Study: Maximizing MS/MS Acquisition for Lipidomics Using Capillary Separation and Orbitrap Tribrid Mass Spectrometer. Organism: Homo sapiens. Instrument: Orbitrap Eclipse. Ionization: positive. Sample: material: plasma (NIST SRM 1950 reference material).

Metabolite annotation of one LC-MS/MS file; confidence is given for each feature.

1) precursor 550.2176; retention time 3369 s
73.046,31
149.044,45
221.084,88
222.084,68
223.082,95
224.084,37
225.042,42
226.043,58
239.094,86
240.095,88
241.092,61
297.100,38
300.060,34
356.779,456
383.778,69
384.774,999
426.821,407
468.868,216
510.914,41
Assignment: Unknown.

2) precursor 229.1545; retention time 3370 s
55.054,94 [C4H7+ loss of C7H14N2O3]
69.070,161 [C5H9+ loss of C6H12N2O3]
70.992,34
83.085,59 [C6H11+ loss of C5H10N2O3]
88.076,54 [C4H10NO+ loss of C7H11NO2]
95.085,43 [C7H11+ loss of C4H10N2O3]
100.075,999 [C5H10NO+ loss of C6H11NO2]
105.033,51 [C7H5O+ loss of C4H16N2O2]
108.044,52 [C6H6NO+ loss of C5H15NO2]
114.091,130 [C6H12NO+ loss of C5H9NO2]
115.075,66 [C6H11O2+ loss of C5H10N2O]
126.970,36
151.038,49
229.154,66 [C11H21N2O3+ (precursor)]
Assignment: Tentative composition C11H21N2O3+. Estimated probability 0.81.

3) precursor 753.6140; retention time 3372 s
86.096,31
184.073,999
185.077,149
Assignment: No annotation.

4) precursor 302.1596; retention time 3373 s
55.018,79 [C3H3O+]
99.044,999 [C5H7O2+]
141.090,52 [C8H13O2+ loss of C6H11NO4]
213.112,71 [C11H17O4+ loss of C3H7NO2]
Assignment: C14H24NO6+; most likely C14H20O6 as [M+NH4]+. No structure assigned. Estimated probability 0.97.

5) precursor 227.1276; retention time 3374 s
55.018,106 [C3H3O+ loss of C9H16O3]
55.054,999 [C4H7+ loss of C8H12O4]
73.028,226 [C3H5O2+ loss of C9H14O2]
83.085,482 [C6H11+ loss of C6H8O4]
100.112,60
Assignment: Ion formula C12H19O4+; adduct and structure open. Estimated probability 1.00.

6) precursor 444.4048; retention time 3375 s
57.070,48 [C4H9+]
71.085,140 [C5H11+]
121.101,80 [C9H13+]
139.111,231 [C9H15O+]
185.117,719 [C10H17O3+]
203.127,999 [C10H19O4+]
Assignment: Ion formula C26H54NO4+; adduct and structure open. Estimated probability 1.00.

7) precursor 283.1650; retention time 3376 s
55.018,149 [C3H3O+]
88.075,552 [C4H10NO+ loss of C10H13NO3]
142.086,999 [C7H12NO2+ loss of C7H11NO2]
Assignment: Tentative composition C14H23N2O4+. Estimated probability 0.74.

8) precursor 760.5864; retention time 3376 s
86.096,42 [C5H12N+]
184.073,999 [C5H15NO4P+]
185.076,211
186.077,87
219.765,30
525.359,32
Assignment: Lipid: PC 34:1 (C42H82NO8P, [M+H]+). Sum composition; the individual chains are not resolved.

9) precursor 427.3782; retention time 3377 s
57.070,70 [C4H9+]
71.085,132 [C5H11+]
81.070,42 [C6H9+]
121.101,112 [C9H13+]
122.105,57
139.111,260 [C9H15O+]
140.115,136
203.127,999 [C10H19O4+]
203.149,31
204.131,579
Assignment: C26H51O4+; most likely C26H50O4 as [M+H]+. No structure assigned. Estimated probability 0.99.
Candidates for C26H50O4 [M+H]+, with the chance of each: bis (2ethylhexyl) sebacate, CCCCC(CC)COC(=O)CCCCCCCCC(=O)OCC(CC)CCCC: 30%; Dioctyl sebacate, CCCCCCCCOC(=O)CCCCCCCCC(=O)OCCCCCCCC: 18%; bis(6-methylheptyl) decanedioate, CC(C)CCCCCOC(=O)CCCCCCCCC(=O)OCCCCCC(C)C: 5%; bis(2-ethylhexyl) 2-ethyloctanedioate, CCCCC(CC)COC(=O)CCCCCC(CC)C(=O)OCC(CC)CCCC: 4%; none of these: 43%

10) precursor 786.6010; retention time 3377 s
86.096,33
184.073,999 [C5H15NO4P+]
185.076,129
Assignment: Fragments are those of a phosphatidylcholine. Mass fits PC 36:2, C44H84NO8P, as [M+H]+.

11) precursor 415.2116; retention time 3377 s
73.047,165
91.057,70
119.085,999 [C9H11+]
344.976,75
Assignment: Ion formula C24H31O6+; adduct and structure open. Estimated probability 0.92.
Candidates, with the chance of each: Schizandrin, COc1cc2c(c(OC)c1OC)-c1c(cc(OC)c(OC)c1OC)CC(C)(O)C(C)C2 as [M+H-H2O]+: 30%; CCc1ccc(C2OC3COC(c4ccc(CC)cc4)OC3C(C(O)CO)O2)cc1 as [M+H]+: 9%; Dimethyldibenzylidene sorbitol, Cc1ccc(C2OC3COC(c4ccc(C)c(C)c4)OC3C(C(O)CO)O2)cc1C as [M+H]+: 6%; none of these: 55%

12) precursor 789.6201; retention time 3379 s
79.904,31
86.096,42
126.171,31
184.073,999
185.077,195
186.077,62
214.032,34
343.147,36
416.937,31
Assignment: Unassigned.

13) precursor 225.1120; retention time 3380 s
55.018,999 [C3H3O+ loss of C9H14O3]
57.070,46 [C4H9+ loss of C8H8O4]
79.054,164 [C6H7+ loss of C6H10O4]
81.070,415 [C6H9+ loss of C6H8O4]
105.033,363 [C7H5O+ loss of C5H12O3]
147.043,51 [C9H7O2+ loss of C3H10O2]
Assignment: Ion formula C12H17O4+; adduct and structure open. Estimated probability 0.99.

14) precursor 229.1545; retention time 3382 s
55.054,85 [C4H7+ loss of C7H14N2O3]
57.070,44 [C4H9+ loss of C7H12N2O3]
69.070,171 [C5H9+ loss of C6H12N2O3]
95.086,38
100.075,999 [C5H10NO+ loss of C6H11NO2]
105.033,58 [C7H5O+ loss of C4H16N2O2]
108.044,45 [C6H6NO+ loss of C5H15NO2]
109.101,57 [C8H13+ loss of C3H8N2O3]
114.091,79 [C6H12NO+ loss of C5H9NO2]
115.075,60 [C6H11O2+ loss of C5H10N2O]
151.039,70
229.155,66 [C11H21N2O3+ (precursor)]
Assignment: Tentative composition C11H21N2O3+. Estimated probability 0.81.

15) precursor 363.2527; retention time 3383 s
57.070,165 [C4H9+]
108.982,39
149.023,999 [C8H5O3+]
158.193,48
164.045,47
207.138,44 [C13H19O2+ loss of C9H16O2]
251.046,48
277.987,46
Assignment: C22H35O4+; most likely C22H34O4 as [M+H]+. No structure assigned. Estimated probability 0.91.
Candidates for C22H34O4 [M+H]+, with the chance of each: Diheptyl phthalate, CCCCCCCOC(=O)c1ccccc1C(=O)OCCCCCCC: 30%; Diisoheptyl phthalate, CC(C)CCCCOC(=O)c1ccccc1C(=O)OCCCCC(C)C: 12%; 2-tetradecoxycarbonylbenzoic acid, CCCCCCCCCCCCCCOC(=O)c1ccccc1C(=O)O: 4%; 2-(12-methyltridecoxycarbonyl)benzoic acid, CC(C)CCCCCCCCCCCOC(=O)c1ccccc1C(=O)O: 4%; Hexyl octyl phthalate, CCCCCCCCOC(=O)c1ccccc1C(=O)OCCCCCC: 4%; none of these: 46%

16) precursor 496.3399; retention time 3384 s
86.096,65 [C5H12N+]
104.107,680 [C5H14NO+]
184.073,999 [C5H15NO4P+]
478.331,42
496.343,108 [C24H51NO7P+ (precursor)]
Assignment: Ion formula C24H51NO7P+; adduct and structure open. Estimated probability 1.00.

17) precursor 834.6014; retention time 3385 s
86.096,86 [C5H12N+]
184.073,999 [C5H15NO4P+]
633.472,34
637.037,31
651.529,53 [C36H76O7P+ loss of C12H9NO]
653.889,32
Assignment: Lipid PC 40:6 (C48H84NO8P, [M+H]+); chains and positions are not fixed. Estimated probability 0.95.

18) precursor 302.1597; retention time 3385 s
48.974,51
59.945,62
81.069,62 [C6H9+]
99.044,999 [C5H7O2+]
102.091,149 [C5H12NO+]
123.116,60 [C9H15+ loss of C5H9NO6]
163.076,58 [C10H11O2+ loss of C4H13NO4]
213.112,104 [C11H17O4+ loss of C3H7NO2]
Assignment: Ion formula C14H24NO6+; adduct and structure open. Estimated probability 0.94.

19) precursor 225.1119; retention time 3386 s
55.018,102 [C3H3O+ loss of C9H14O3]
55.054,999 [C4H7+ loss of C8H10O4]
57.070,45 [C4H9+ loss of C8H8O4]
69.070,58 [C5H9+ loss of C7H8O4]
73.028,209 [C3H5O2+ loss of C9H12O2]
83.085,460 [C6H11+ loss of C6H6O4]
90.976,108
95.060,164
100.112,78
154.097,39
Assignment: Ion formula C12H17O4+; adduct and structure open. Estimated probability 1.00.
Candidates for C12H16O4 [M+H]+, with the chance of each: C#CC(=O)OCCCCCCOC(=O)C=C (in silico): 16%; (1-prop-2-enoyloxycyclohexyl) prop-2-enoate, C=CC(=O)OC1(OC(=O)C=C)CCCCC1: 3%; none of these: 81%

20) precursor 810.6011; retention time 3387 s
86.096,33
184.073,999 [C5H15NO4P+]
185.076,107
Assignment: Lipid: PC 38:4 (C46H84NO8P, [M+H]+).
